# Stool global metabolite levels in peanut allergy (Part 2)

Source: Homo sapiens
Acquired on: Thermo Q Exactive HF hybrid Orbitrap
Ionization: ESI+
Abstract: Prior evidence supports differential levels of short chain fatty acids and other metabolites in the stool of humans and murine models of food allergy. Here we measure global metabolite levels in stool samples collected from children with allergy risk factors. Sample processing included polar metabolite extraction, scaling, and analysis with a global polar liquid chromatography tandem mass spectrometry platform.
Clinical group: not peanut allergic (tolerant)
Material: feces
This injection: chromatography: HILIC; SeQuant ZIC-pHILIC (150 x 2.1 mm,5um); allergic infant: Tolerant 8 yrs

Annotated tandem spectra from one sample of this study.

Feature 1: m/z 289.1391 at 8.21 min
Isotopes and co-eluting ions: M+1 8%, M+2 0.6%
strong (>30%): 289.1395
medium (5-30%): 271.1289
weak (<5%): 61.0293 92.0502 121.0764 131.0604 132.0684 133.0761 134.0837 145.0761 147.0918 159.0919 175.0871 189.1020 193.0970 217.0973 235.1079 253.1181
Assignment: Ion C12H21N2O6+, likely [M+H]+ of C12H20N2O6; structure open.
Possible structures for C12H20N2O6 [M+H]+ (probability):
  0.15 4-[6-(2,3,4-trihydroxybutyl)pyrazin-2-yl]butane-1,2,3-triol, OCC(O)C(O)Cc1cncc(CC(O)C(O)CO)n1
  0.08 4-[5-(2,3,4-trihydroxybutyl)pyrazin-2-yl]butane-1,2,3-triol, OCC(O)C(O)Cc1cnc(CC(O)C(O)CO)cn1 (in silico)
  0.05 OCC(O)CC(O)c1cnc(CC(O)C(O)CO)cn1
  0.04 1-[5-(3,4-dihydroxybutyl)pyrazin-2-yl]butane-1,2,3,4-tetrol, OCC(O)CCc1cnc(C(O)C(O)C(O)CO)cn1
  0.68 none of these
Peak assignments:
  m/z 289.1395 C12H21N2O6+ precursor
  m/z 271.1289 C12H19N2O5+
  m/z 253.1181 C12H17N2O4+
  m/z 235.1079 C12H15N2O3+
  m/z 217.0973 C12H13N2O2+
  m/z 193.0970 C10H13N2O2+
  m/z 189.1020 C11H13N2O+
  m/z 175.0871 C10H11N2O+
  m/z 159.0919 C10H11N2+
  m/z 147.0918 C9H11N2+
  m/z 145.0761 C9H9N2+
  m/z 134.0837 C8H10N2+•
  m/z 133.0761 C8H9N2+
  m/z 132.0684 C8H8N2+•
  m/z 131.0604 C8H7N2+
  m/z 121.0764 C7H9N2+
  m/z 92.0502 C6H6N+
  m/z 61.0293 C2H5O2+

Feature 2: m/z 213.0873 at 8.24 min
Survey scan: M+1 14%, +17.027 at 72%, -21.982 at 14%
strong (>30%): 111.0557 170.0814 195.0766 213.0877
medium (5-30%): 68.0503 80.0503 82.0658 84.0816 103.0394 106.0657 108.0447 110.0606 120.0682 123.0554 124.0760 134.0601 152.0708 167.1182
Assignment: Ion formula C9H13N2O4+; adduct and structure open.
Peak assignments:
  m/z 213.0877 C9H13N2O4+ precursor
  m/z 195.0766 C9H11N2O3+
  m/z 170.0814 C8H12NO3+
  m/z 152.0708 C8H10NO2+
  m/z 134.0601 C8H8NO+
  m/z 124.0760 C7H10NO+
  m/z 123.0554 C6H7N2O+
  m/z 120.0682 C7H8N2+•
  m/z 111.0557 C5H7N2O+
  m/z 110.0606 C6H8NO+
  m/z 108.0447 C6H6NO+
  m/z 106.0657 C7H8N+
  m/z 103.0394 C4H7O3+
  m/z 84.0816 C5H10N+
  m/z 82.0658 C5H8N+
  m/z 80.0503 C5H6N+
  m/z 68.0503 C4H6N+

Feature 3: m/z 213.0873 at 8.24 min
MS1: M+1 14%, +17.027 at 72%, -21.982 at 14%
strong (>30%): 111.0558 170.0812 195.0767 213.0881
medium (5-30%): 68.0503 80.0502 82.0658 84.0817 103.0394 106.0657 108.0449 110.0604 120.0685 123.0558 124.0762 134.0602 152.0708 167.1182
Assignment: Ion formula C9H13N2O4+; adduct and structure open.
Peak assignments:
  m/z 213.0881 C9H13N2O4+ precursor
  m/z 195.0767 C9H11N2O3+
  m/z 170.0812 C8H12NO3+
  m/z 152.0708 C8H10NO2+
  m/z 134.0602 C8H8NO+
  m/z 124.0762 C7H10NO+
  m/z 123.0558 C6H7N2O+
  m/z 120.0685 C7H8N2+•
  m/z 111.0558 C5H7N2O+
  m/z 110.0604 C6H8NO+
  m/z 108.0449 C6H6NO+
  m/z 106.0657 C7H8N+
  m/z 103.0394 C4H7O3+
  m/z 84.0817 C5H10N+
  m/z 82.0658 C5H8N+
  m/z 80.0502 C5H6N+
  m/z 68.0503 C4H6N+

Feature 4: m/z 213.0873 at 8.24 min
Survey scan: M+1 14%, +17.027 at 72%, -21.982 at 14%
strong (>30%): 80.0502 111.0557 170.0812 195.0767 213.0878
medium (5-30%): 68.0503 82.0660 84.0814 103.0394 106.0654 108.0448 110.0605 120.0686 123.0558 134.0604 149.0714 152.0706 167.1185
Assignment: Ion formula C9H13N2O4+; adduct and structure open.
Peak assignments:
  m/z 213.0878 C9H13N2O4+ precursor
  m/z 195.0767 C9H11N2O3+
  m/z 170.0812 C8H12NO3+
  m/z 152.0706 C8H10NO2+
  m/z 149.0714 C8H9N2O+
  m/z 134.0604 C8H8NO+
  m/z 123.0558 C6H7N2O+
  m/z 120.0686 C7H8N2+•
  m/z 111.0557 C5H7N2O+
  m/z 110.0605 C6H8NO+
  m/z 108.0448 C6H6NO+
  m/z 106.0654 C7H8N+
  m/z 103.0394 C4H7O3+
  m/z 84.0814 C5H10N+
  m/z 82.0660 C5H8N+
  m/z 80.0502 C5H6N+
  m/z 68.0503 C4H6N+

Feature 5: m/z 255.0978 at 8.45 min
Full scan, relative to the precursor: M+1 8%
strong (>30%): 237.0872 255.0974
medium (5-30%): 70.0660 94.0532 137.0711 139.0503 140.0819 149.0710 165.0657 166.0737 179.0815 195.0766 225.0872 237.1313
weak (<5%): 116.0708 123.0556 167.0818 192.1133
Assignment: The ion is best explained as C11H15N2O5+.
Peak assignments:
  m/z 255.0974 C11H15N2O5+ precursor
  m/z 237.0872 C11H13N2O4+
  m/z 225.0872 C10H13N2O4+
  m/z 195.0766 C9H11N2O3+
  m/z 179.0815 C9H11N2O2+
  m/z 167.0818 C8H11N2O2+
  m/z 166.0737 C8H10N2O2+•
  m/z 165.0657 C8H9N2O2+
  m/z 149.0710 C8H9N2O+
  m/z 139.0503 C6H7N2O2+
  m/z 137.0711 C7H9N2O+
  m/z 123.0556 C6H7N2O+
  m/z 116.0708 C5H10NO2+
  m/z 94.0532 C5H6N2+•
  m/z 70.0660 C4H8N+

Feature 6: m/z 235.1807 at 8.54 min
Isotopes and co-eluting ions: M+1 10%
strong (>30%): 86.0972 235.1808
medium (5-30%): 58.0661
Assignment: Ion C14H23N2O+, likely [M+H]+ of C14H22N2O; structure open.
Peak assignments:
  m/z 235.1808 C14H23N2O+ precursor
  m/z 86.0972 C5H12N+
  m/z 58.0661 C3H8N+

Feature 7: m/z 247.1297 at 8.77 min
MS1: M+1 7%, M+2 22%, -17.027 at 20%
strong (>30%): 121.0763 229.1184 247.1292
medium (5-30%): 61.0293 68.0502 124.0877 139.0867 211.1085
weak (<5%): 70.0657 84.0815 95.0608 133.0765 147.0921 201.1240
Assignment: Ion C10H19N2O5+, likely [M+H]+ of C10H18N2O5; structure open.
Peak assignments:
  m/z 247.1292 C10H19N2O5+ precursor
  m/z 229.1184 C10H17N2O4+
  m/z 211.1085 C10H15N2O3+
  m/z 139.0867 C7H11N2O+
  m/z 121.0763 C7H9N2+
  m/z 95.0608 C5H7N2+
  m/z 70.0657 C4H8N+
  m/z 68.0502 C4H6N+
  m/z 61.0293 C2H5O2+

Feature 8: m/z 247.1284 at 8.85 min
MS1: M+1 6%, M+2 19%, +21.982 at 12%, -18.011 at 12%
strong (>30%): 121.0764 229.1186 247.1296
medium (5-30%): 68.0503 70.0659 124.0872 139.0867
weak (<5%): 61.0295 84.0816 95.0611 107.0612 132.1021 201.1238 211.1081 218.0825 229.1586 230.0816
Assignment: Ion C10H19N2O5+, likely [M+H]+ of C10H18N2O5; structure open.
Peak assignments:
  m/z 247.1296 C10H19N2O5+ precursor
  m/z 229.1186 C10H17N2O4+
  m/z 211.1081 C10H15N2O3+
  m/z 201.1238 C9H17N2O3+
  m/z 139.0867 C7H11N2O+
  m/z 121.0764 C7H9N2+
  m/z 95.0611 C5H7N2+
  m/z 84.0816 C5H10N+
  m/z 70.0659 C4H8N+
  m/z 68.0503 C4H6N+
  m/z 61.0295 C2H5O2+

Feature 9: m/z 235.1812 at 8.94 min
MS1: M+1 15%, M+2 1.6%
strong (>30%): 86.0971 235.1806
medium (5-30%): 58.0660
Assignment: Ion C14H23N2O+, likely [M+H]+ of C14H22N2O; structure open.
Peak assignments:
  m/z 235.1806 C14H23N2O+ precursor
  m/z 86.0971 C5H12N+
  m/z 58.0660 C3H8N+

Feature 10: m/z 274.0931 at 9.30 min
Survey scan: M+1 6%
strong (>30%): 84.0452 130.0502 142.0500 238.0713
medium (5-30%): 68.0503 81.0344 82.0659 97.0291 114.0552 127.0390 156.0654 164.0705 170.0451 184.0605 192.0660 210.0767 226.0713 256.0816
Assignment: Ion formula C11H16NO7+; adduct and structure open.
Possible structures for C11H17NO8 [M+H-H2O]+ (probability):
  0.12 N-Fructosyl pyroglutamate, O=C(O)C1CCC(=O)N1CC1(O)OC(CO)C(O)C1O
  0.07 O=C(O)C1CCC(=O)N1CC1(O)OCC(O)C(O)C1O
  0.04 O=C(CN1C(=O)CCC1C(=O)O)C(O)C(O)C(O)CO
  0.77 none of these
Peak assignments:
  m/z 256.0816 C11H14NO6+
  m/z 238.0713 C11H12NO5+
  m/z 226.0713 C10H12NO5+
  m/z 210.0767 C10H12NO4+
  m/z 192.0660 C10H10NO3+
  m/z 184.0605 C8H10NO4+
  m/z 170.0451 C7H8NO4+
  m/z 164.0705 C9H10NO2+
  m/z 156.0654 C7H10NO3+
  m/z 142.0500 C6H8NO3+
  m/z 130.0502 C5H8NO3+
  m/z 127.0390 C6H7O3+
  m/z 114.0552 C5H8NO2+
  m/z 97.0291 C5H5O2+
  m/z 84.0452 C4H6NO+
  m/z 82.0659 C5H8N+
  m/z 81.0344 C5H5O+
  m/z 68.0503 C4H6N+

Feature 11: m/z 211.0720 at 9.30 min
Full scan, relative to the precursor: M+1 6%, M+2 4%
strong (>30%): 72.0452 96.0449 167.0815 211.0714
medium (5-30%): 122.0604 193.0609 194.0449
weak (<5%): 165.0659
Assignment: Ion formula C9H11N2O4+; adduct and structure open.
Peak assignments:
  m/z 211.0714 C9H11N2O4+ precursor
  m/z 194.0449 C9H8NO4+
  m/z 193.0609 C9H9N2O3+
  m/z 167.0815 C8H11N2O2+
  m/z 165.0659 C8H9N2O2+
  m/z 122.0604 C7H8NO+
  m/z 96.0449 C5H6NO+
  m/z 72.0452 C3H6NO+

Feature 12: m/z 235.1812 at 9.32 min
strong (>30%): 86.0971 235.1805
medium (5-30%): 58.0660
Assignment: Ion C14H23N2O+, likely [M+H]+ of C14H22N2O; structure open.
Peak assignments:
  m/z 235.1805 C14H23N2O+ precursor
  m/z 86.0971 C5H12N+
  m/z 58.0660 C3H8N+

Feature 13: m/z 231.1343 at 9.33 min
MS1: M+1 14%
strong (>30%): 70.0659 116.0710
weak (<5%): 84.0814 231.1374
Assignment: Ion formula C10H19N2O4+; adduct and structure open. Class: Carboxylic acids and derivatives.
Peak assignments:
  m/z 116.0710 C5H10NO2+
  m/z 70.0659 C4H8N+

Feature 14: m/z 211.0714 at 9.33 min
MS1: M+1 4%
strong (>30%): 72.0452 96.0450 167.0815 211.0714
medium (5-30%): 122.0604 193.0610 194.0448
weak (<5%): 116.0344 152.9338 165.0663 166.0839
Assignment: Ion formula C9H11N2O4+; adduct and structure open.
Peak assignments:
  m/z 211.0714 C9H11N2O4+ precursor
  m/z 194.0448 C9H8NO4+
  m/z 193.0610 C9H9N2O3+
  m/z 167.0815 C8H11N2O2+
  m/z 165.0663 C8H9N2O2+
  m/z 122.0604 C7H8NO+
  m/z 96.0450 C5H6NO+
  m/z 72.0452 C3H6NO+

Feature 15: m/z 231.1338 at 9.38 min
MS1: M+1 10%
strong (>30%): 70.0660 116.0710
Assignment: Ion formula C10H19N2O4+; adduct and structure open. Class: Carboxylic acids and derivatives.
Peak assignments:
  m/z 116.0710 C5H10NO2+
  m/z 70.0660 C4H8N+

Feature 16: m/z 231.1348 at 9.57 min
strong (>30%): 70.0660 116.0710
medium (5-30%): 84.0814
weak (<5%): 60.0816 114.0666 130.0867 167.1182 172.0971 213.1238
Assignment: Ion formula C10H19N2O4+; adduct and structure open. Class: Carboxylic acids and derivatives.
Peak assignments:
  m/z 213.1238 C10H17N2O3+
  m/z 116.0710 C5H10NO2+
  m/z 84.0814 C5H10N+
  m/z 70.0660 C4H8N+

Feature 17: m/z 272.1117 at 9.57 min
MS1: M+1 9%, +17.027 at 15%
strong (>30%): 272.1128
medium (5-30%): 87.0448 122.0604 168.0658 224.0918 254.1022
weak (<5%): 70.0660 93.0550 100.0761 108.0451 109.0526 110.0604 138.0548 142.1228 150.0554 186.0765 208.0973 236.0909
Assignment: Best ion formula, uncertain: C12H18NO6+.
Peak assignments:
  m/z 272.1128 C12H18NO6+ precursor
  m/z 254.1022 C12H16NO5+
  m/z 236.0909 C12H14NO4+
  m/z 224.0918 C11H14NO4+
  m/z 208.0973 C11H14NO3+
  m/z 186.0765 C8H12NO4+
  m/z 168.0658 C8H10NO3+
  m/z 150.0554 C8H8NO2+
  m/z 142.1228 C8H16NO+
  m/z 138.0548 C7H8NO2+
  m/z 122.0604 C7H8NO+
  m/z 110.0604 C6H8NO+
  m/z 109.0526 C6H7NO+•
  m/z 108.0451 C6H6NO+
  m/z 100.0761 C5H10NO+
  m/z 93.0550 C3H9O3+
  m/z 87.0448 C4H7O2+
  m/z 70.0660 C4H8N+

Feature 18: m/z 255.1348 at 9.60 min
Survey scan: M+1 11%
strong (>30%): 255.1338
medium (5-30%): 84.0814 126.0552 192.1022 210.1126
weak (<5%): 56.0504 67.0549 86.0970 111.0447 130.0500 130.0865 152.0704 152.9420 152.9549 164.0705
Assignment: Ion C12H19N2O4+, likely [M+H]+ of C12H18N2O4; structure open.
Possible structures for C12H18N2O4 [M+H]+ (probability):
  0.30 Pyridosine, Cc1cc(=O)c(O)cn1CCCCC(N)C(=O)O
  0.12 Cc1c(O)c(=O)ccn1CCCCC(N)C(=O)O
  0.03 Furosine, NC(CCCCNCC(=O)c1ccco1)C(=O)O
  0.55 none of these
Peak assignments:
  m/z 255.1338 C12H19N2O4+ precursor
  m/z 210.1126 C11H16NO3+
  m/z 192.1022 C11H14NO2+
  m/z 164.0705 C9H10NO2+
  m/z 152.0704 C8H10NO2+
  m/z 130.0500 C5H8NO3+
  m/z 126.0552 C6H8NO2+
  m/z 86.0970 C5H12N+
  m/z 84.0814 C5H10N+
  m/z 67.0549 C5H7+

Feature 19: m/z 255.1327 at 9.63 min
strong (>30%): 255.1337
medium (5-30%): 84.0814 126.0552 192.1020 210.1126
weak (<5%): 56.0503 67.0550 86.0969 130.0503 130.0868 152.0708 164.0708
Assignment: Ion C12H19N2O4+, likely [M+H]+ of C12H18N2O4; structure open. Class: Carboxylic acids and derivatives.
Possible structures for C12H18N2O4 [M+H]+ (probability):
  0.30 Pyridosine, Cc1cc(=O)c(O)cn1CCCCC(N)C(=O)O
  0.12 Cc1c(O)c(=O)ccn1CCCCC(N)C(=O)O
  0.03 Furosine, NC(CCCCNCC(=O)c1ccco1)C(=O)O
  0.55 none of these
Peak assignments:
  m/z 255.1337 C12H19N2O4+ precursor
  m/z 210.1126 C11H16NO3+
  m/z 192.1020 C11H14NO2+
  m/z 164.0708 C9H10NO2+
  m/z 152.0708 C8H10NO2+
  m/z 126.0552 C6H8NO2+
  m/z 84.0814 C5H10N+
  m/z 67.0550 C5H7+

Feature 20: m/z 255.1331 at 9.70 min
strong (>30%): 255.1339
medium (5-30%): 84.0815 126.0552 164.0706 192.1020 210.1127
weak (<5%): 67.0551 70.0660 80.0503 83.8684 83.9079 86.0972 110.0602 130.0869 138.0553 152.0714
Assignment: Ion C12H19N2O4+, likely [M+H]+ of C12H18N2O4; structure open. Class: Carboxylic acids and derivatives.
Possible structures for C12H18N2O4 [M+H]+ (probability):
  0.30 Pyridosine, Cc1cc(=O)c(O)cn1CCCCC(N)C(=O)O
  0.12 Cc1c(O)c(=O)ccn1CCCCC(N)C(=O)O
  0.03 Furosine, NC(CCCCNCC(=O)c1ccco1)C(=O)O
  0.55 none of these
Peak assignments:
  m/z 255.1339 C12H19N2O4+ precursor
  m/z 210.1127 C11H16NO3+
  m/z 192.1020 C11H14NO2+
  m/z 164.0706 C9H10NO2+
  m/z 152.0714 C8H10NO2+
  m/z 126.0552 C6H8NO2+
  m/z 86.0972 C5H12N+
  m/z 84.0815 C5H10N+
  m/z 67.0551 C5H7+

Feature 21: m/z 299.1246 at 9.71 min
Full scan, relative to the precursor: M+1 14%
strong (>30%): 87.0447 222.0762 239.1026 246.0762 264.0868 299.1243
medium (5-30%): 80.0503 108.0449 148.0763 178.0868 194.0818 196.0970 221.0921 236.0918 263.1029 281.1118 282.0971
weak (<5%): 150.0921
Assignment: Ion formula C13H19N2O6+; adduct and structure open.
Peak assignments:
  m/z 299.1243 C13H19N2O6+ precursor
  m/z 282.0971 C13H16NO6+
  m/z 281.1118 C13H17N2O5+
  m/z 264.0868 C13H14NO5+
  m/z 263.1029 C13H15N2O4+
  m/z 246.0762 C13H12NO4+
  m/z 239.1026 C11H15N2O4+
  m/z 236.0918 C12H14NO4+
  m/z 222.0762 C11H12NO4+
  m/z 221.0921 C11H13N2O3+
  m/z 196.0970 C10H14NO3+
  m/z 194.0818 C10H12NO3+
  m/z 178.0868 C10H12NO2+
  m/z 150.0921 C9H12NO+
  m/z 148.0763 C9H10NO+
  m/z 108.0449 C6H6NO+
  m/z 87.0447 C4H7O2+
  m/z 80.0503 C5H6N+

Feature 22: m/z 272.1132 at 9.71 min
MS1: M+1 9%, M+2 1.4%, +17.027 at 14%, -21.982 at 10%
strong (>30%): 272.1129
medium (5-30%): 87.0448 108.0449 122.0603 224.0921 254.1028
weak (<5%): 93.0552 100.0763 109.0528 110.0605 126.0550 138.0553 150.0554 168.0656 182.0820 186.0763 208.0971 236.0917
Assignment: Best ion formula, uncertain: C12H18NO6+.
Peak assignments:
  m/z 272.1129 C12H18NO6+ precursor
  m/z 254.1028 C12H16NO5+
  m/z 236.0917 C12H14NO4+
  m/z 224.0921 C11H14NO4+
  m/z 208.0971 C11H14NO3+
  m/z 186.0763 C8H12NO4+
  m/z 182.0820 C9H12NO3+
  m/z 168.0656 C8H10NO3+
  m/z 150.0554 C8H8NO2+
  m/z 138.0553 C7H8NO2+
  m/z 126.0550 C6H8NO2+
  m/z 122.0603 C7H8NO+
  m/z 110.0605 C6H8NO+
  m/z 109.0528 C6H7NO+•
  m/z 108.0449 C6H6NO+
  m/z 100.0763 C5H10NO+
  m/z 93.0552 C3H9O3+
  m/z 87.0448 C4H7O2+

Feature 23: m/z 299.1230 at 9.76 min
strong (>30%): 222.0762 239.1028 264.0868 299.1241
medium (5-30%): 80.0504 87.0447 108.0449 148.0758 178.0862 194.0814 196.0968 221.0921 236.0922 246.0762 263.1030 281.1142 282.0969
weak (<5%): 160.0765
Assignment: Ion formula C13H19N2O6+; adduct and structure open.
Peak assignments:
  m/z 299.1241 C13H19N2O6+ precursor
  m/z 282.0969 C13H16NO6+
  m/z 281.1142 C13H17N2O5+
  m/z 264.0868 C13H14NO5+
  m/z 263.1030 C13H15N2O4+
  m/z 246.0762 C13H12NO4+
  m/z 239.1028 C11H15N2O4+
  m/z 236.0922 C12H14NO4+
  m/z 222.0762 C11H12NO4+
  m/z 221.0921 C11H13N2O3+
  m/z 196.0968 C10H14NO3+
  m/z 194.0814 C10H12NO3+
  m/z 178.0862 C10H12NO2+
  m/z 148.0758 C9H10NO+
  m/z 108.0449 C6H6NO+
  m/z 87.0447 C4H7O2+
  m/z 80.0504 C5H6N+

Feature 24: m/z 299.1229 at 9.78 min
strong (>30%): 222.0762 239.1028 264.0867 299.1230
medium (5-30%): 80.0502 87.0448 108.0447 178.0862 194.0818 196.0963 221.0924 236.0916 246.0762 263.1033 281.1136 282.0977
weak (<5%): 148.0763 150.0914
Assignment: Ion formula C13H19N2O6+; adduct and structure open.
Peak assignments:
  m/z 299.1230 C13H19N2O6+ precursor
  m/z 282.0977 C13H16NO6+
  m/z 281.1136 C13H17N2O5+
  m/z 264.0867 C13H14NO5+
  m/z 263.1033 C13H15N2O4+
  m/z 246.0762 C13H12NO4+
  m/z 239.1028 C11H15N2O4+
  m/z 236.0916 C12H14NO4+
  m/z 222.0762 C11H12NO4+
  m/z 221.0924 C11H13N2O3+
  m/z 196.0963 C10H14NO3+
  m/z 194.0818 C10H12NO3+
  m/z 178.0862 C10H12NO2+
  m/z 150.0914 C9H12NO+
  m/z 148.0763 C9H10NO+
  m/z 108.0447 C6H6NO+
  m/z 87.0448 C4H7O2+
  m/z 80.0502 C5H6N+

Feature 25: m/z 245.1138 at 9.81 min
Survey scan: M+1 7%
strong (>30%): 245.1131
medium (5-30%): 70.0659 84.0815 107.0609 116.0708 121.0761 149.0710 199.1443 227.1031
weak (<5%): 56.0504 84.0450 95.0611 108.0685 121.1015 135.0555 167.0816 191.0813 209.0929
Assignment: Best ion formula, uncertain: C10H17N2O5+.
Peak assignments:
  m/z 245.1131 C10H17N2O5+ precursor
  m/z 227.1031 C10H15N2O4+
  m/z 209.0929 C10H13N2O3+
  m/z 191.0813 C10H11N2O2+
  m/z 167.0816 C8H11N2O2+
  m/z 149.0710 C8H9N2O+
  m/z 135.0555 C7H7N2O+
  m/z 121.1015 C9H13+
  m/z 121.0761 C7H9N2+
  m/z 116.0708 C5H10NO2+
  m/z 108.0685 C6H8N2+•
  m/z 107.0609 C6H7N2+
  m/z 95.0611 C5H7N2+
  m/z 84.0815 C5H10N+
  m/z 84.0450 C4H6NO+
  m/z 70.0659 C4H8N+
  m/z 56.0504 C3H6N+

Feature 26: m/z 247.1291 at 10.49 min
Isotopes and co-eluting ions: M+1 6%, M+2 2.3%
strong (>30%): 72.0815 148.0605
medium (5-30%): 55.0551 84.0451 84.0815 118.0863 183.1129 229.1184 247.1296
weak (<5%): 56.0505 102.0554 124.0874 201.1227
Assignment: Tentative: Val-Glu (C10H18N2O5, [M+H]+), CC(C)C(N)C(=O)NC(CCC(=O)O)C(=O)O, or a close isomer.
Peak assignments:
  m/z 247.1296 C10H19N2O5+ precursor
  m/z 148.0605 C5H10NO4+
  m/z 102.0554 C4H8NO2+
  m/z 84.0451 C4H6NO+
  m/z 72.0815 C4H10N+
  m/z 55.0551 C4H7+

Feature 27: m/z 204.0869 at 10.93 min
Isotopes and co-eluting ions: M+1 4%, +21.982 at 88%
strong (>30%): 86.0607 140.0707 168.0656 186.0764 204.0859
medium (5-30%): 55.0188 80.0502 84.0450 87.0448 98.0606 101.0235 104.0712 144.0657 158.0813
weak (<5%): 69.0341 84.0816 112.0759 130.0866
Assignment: Ion C8H14NO5+, likely [M+H]+ of C8H13NO5; structure open.
Possible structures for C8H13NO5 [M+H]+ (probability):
  0.11 4-(3-carboxypropylamino)-4-oxobutanoic acid, O=C(O)CCCNC(=O)CCC(=O)O (in silico)
  0.89 none of these
Peak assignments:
  m/z 204.0859 C8H14NO5+ precursor
  m/z 186.0764 C8H12NO4+
  m/z 168.0656 C8H10NO3+
  m/z 158.0813 C7H12NO3+
  m/z 144.0657 C6H10NO3+
  m/z 140.0707 C7H10NO2+
  m/z 130.0866 C6H12NO2+
  m/z 112.0759 C6H10NO+
  m/z 104.0712 C4H10NO2+
  m/z 101.0235 C4H5O3+
  m/z 98.0606 C5H8NO+
  m/z 87.0448 C4H7O2+
  m/z 86.0607 C4H8NO+
  m/z 84.0450 C4H6NO+
  m/z 80.0502 C5H6N+
  m/z 69.0341 C4H5O+
  m/z 55.0188 C3H3O+

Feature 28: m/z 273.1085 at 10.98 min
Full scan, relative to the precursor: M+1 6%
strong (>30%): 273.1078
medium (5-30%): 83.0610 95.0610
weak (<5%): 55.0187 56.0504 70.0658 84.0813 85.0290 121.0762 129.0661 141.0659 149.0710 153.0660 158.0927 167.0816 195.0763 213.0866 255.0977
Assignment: Best ion formula, uncertain: C11H17N2O6+.
Peak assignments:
  m/z 273.1078 C11H17N2O6+ precursor
  m/z 255.0977 C11H15N2O5+
  m/z 213.0866 C9H13N2O4+
  m/z 195.0763 C9H11N2O3+
  m/z 167.0816 C8H11N2O2+
  m/z 153.0660 C7H9N2O2+
  m/z 149.0710 C8H9N2O+
  m/z 141.0659 C6H9N2O2+
  m/z 129.0661 C5H9N2O2+
  m/z 121.0762 C7H9N2+
  m/z 95.0610 C5H7N2+
  m/z 85.0290 C4H5O2+
  m/z 84.0813 C5H10N+
  m/z 83.0610 C4H7N2+
  m/z 70.0658 C4H8N+
  m/z 56.0504 C3H6N+
  m/z 55.0187 C3H3O+

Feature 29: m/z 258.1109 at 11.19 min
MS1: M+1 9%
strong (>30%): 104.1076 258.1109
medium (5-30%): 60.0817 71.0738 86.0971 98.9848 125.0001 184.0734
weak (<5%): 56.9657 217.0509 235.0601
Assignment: Glycero-3-phosphocholine, C8H20NO6P, [M+H]+, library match (level 2). SMILES C[N+](C)(C)CCOP(=O)([O-])OCC(O)CO.
Peak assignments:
  m/z 258.1109 C8H21NO6P+ precursor
  m/z 184.0734 C5H15NO4P+
  m/z 125.0001 C2H6O4P+
  m/z 104.1076 C5H14NO+
  m/z 98.9848 H4O4P+
  m/z 86.0971 C5H12N+
  m/z 60.0817 C3H10N+
